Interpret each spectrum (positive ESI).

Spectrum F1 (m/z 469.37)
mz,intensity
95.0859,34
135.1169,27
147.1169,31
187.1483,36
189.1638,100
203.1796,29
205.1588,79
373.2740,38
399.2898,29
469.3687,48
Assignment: Peaks explained: 203.1796 C15H23+, 189.1638 C14H21+, 187.1483 C14H19+, 95.0859 C7H11+. Level 3: C31H48O3 | [M+H]+ | methyl betulonate or isomer | C1CC2(C(=O)OC)CCC(C(=C)C)C2C2CCC3C4(C)CCC(=O)C(C)(C)C4CCC3(C)C12C. (Prenol lipids). Retention 7.3 min.

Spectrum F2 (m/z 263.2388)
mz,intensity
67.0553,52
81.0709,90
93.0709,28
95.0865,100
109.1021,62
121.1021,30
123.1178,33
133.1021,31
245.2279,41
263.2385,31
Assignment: Peaks explained: 245.2279 C18H29+, 109.1021 C8H13+, 95.0865 C7H11+, 93.0709 C7H9+, 81.0709 C6H9+, 67.0553 C5H7+. Putatively 2,4,6-Tri-tert-butylphenol (C18H30O, [M+H]+): CC(C)(C)c1cc(C(C)(C)C)c(O)c(C(C)(C)C)c1. Compound class: Benzenoids > Benzene and substituted derivatives. Retention 7.3 min.

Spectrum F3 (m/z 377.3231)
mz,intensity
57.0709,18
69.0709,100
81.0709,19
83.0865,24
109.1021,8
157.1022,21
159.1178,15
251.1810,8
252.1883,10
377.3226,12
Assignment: Not annotated. Retention 7.3 min.

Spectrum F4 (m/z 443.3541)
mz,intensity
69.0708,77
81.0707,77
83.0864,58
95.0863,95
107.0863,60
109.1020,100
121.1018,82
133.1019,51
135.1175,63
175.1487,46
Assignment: Unassigned. Retention 7.4 min.

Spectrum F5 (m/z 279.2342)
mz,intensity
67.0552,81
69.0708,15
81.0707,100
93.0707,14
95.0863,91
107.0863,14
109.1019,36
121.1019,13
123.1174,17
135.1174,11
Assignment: Peaks explained: 109.1019 C8H13+, 95.0863 C7H11+, 81.0707 C6H9+, 67.0552 C5H7+. C18H32O3, seen as [M+H-H2O]+: FA 18:2;O. Class: fatty acid. Retention 7.5 min.

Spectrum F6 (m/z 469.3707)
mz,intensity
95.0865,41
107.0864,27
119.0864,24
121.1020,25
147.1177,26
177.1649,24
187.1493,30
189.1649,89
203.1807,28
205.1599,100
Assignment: Main product ions: 205.1599 C14H21O+, 189.1649 C14H21+. Best formula C31H48O3 as [M+H]+; not identified further. Retention 7.5 min.

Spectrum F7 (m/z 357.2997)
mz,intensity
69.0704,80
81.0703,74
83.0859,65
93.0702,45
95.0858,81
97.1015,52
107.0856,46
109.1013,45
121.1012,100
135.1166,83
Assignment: Fragments: 95.0858 C7H11+, 83.0859 C6H11+, 81.0703 C6H9+, 69.0704 C5H9+. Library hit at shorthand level: MG 18:1 | C21H40O4 | [M+H]+. Compound class: monoacylglycerol. Retention 7.5 min.

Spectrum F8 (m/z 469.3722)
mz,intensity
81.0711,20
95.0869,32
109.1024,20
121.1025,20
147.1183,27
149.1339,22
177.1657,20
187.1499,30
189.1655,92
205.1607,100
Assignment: Assigned ions: 205.1607 C14H21O+, 189.1655 C14H21+. Ion C31H49O3+; neutral C31H48O3, RDBE 8; structure open. Retention 7.6 min.

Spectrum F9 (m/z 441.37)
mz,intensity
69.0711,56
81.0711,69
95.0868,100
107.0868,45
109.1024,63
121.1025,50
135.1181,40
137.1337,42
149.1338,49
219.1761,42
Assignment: Peaks explained: 109.1024 C8H13+, 95.0868 C7H11+, 81.0711 C6H9+, 69.0711 C5H9+. C30H48O2, [M+H]+: 22-Hydoxy-2-hopen-1-one or an isomer (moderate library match). CC(C)(O)C1CCC2(C)C1CCC1(C)C2CCC2C3(C)C(=O)C=CC(C)(C)C3CCC21C. Retention 7.7 min.

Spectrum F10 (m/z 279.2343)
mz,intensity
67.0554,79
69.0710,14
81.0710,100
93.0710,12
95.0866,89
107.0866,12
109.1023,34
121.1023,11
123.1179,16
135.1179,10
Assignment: Main product ions: 95.0866 C7H11+, 81.0710 C6H9+. FA 18:2;O, C18H32O3, [M+H-H2O]+ (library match). (fatty acid). Retention 7.7 min.

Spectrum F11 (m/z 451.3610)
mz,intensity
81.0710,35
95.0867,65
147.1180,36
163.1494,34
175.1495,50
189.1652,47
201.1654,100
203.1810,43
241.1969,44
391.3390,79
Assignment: Unknown. Retention 7.7 min.

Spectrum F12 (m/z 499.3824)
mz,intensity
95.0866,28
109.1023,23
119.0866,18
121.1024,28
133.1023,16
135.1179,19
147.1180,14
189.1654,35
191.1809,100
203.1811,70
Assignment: Main product ions: 203.1811 C15H23+, 191.1809 C14H23+. Neutral formula C32H50O4 ([M+H]+); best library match Ursolic acid 3-acetate, SMILES CC(=O)OC1CCC2(C)C(CCC3(C)C2CC=C2C4C(C)C(C)CCC4(C(=O)O)CCC23C)C1(C)C. Ambiguous: Oleanolic acid 3-acetate (CC(=O)OC1CCC2(C)C(CCC3(C)C2CC=C2C4CC(C)(C)CCC4(C(=O)O)CCC23C)C1(C)C) fits too. Compound class: Prenol lipids. Retention 7.8 min.

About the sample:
Organism: Euphorbiaceae
Instrument: Q-Exactive Plus
Preparation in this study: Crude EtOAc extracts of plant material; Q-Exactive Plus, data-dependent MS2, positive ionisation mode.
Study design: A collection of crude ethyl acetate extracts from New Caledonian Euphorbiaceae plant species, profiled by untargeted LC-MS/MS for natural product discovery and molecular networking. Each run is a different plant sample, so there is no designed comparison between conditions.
Method: Q-Exactive Plus, ddMS2, positive mode
Setting: New Caledonia
Material: plant crude extract
Extract: ethyl acetate
Project: New Caledonian Euphorbiaceae part1
Keywords: euphorbiaceae, new-caledonia
